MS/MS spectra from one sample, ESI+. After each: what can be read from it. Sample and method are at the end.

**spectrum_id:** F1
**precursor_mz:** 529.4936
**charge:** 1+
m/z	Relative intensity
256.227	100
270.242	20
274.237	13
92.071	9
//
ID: Ion formula probably C31H65N2O4+. (p = 0.84). RT 383 s.

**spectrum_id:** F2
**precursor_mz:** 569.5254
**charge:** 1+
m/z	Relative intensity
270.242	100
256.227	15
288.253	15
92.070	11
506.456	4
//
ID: Fragments: 288.253 C16H34NO3+, 270.242 C16H32NO2+, 256.227 C15H30NO2+, 92.070 C3H10NO2+. Ion formula probably C34H69N2O4+. (p = 0.51). RT 384 s.

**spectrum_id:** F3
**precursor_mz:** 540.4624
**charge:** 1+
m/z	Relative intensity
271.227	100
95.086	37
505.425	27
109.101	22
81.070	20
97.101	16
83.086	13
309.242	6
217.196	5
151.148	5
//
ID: Peaks explained: 271.227 C16H31O3+, 95.086 C7H11+. [M+NH4]+ of DG 13:0_16:2, C32H58O5 (rule-based lipid annotation). Double-bond positions are not determined. RT 391 s.

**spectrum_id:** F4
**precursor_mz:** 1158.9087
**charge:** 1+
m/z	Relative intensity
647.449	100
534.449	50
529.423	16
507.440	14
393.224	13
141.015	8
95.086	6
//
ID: Unassigned. RT 395 s.

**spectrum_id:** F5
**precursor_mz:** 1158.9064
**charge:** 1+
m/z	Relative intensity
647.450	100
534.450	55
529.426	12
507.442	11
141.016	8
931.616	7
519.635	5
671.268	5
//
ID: Not annotated. RT 396 s.

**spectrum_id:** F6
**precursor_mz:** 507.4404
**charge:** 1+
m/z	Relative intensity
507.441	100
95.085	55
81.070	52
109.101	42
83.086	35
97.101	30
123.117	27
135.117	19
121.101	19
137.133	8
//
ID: Main product ions: 95.085 C7H11+, 81.070 C6H9+. Ion formula C32H59O4+; adduct and structure open. Class: Glycerolipids. (p = 0.93). RT 407 s.

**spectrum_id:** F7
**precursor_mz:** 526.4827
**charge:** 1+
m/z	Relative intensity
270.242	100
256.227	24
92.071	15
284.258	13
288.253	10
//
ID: Ion formula C32H64NO4+; adduct and structure open. (p = 1.00). RT 409 s.

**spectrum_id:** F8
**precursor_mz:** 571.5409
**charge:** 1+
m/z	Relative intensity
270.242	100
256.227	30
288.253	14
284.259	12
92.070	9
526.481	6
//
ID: Fragments: 526.481 C32H64NO4+, 288.253 C16H34NO3+, 284.259 C17H34NO2+, 270.242 C16H32NO2+, 256.227 C15H30NO2+, 92.070 C3H10NO2+. Ion formula probably C34H71N2O4+. (p = 0.74). RT 409 s.

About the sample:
Organism: Bacillus cereus
Acquired on: Q Exactive
Preparation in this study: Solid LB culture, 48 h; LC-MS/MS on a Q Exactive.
Medium: LB agar
Strain: AH187
Genotype: cesD mutant
Time: 48 h
Title: Baccereus
Keywords: Bacillus cereus mutants
Repository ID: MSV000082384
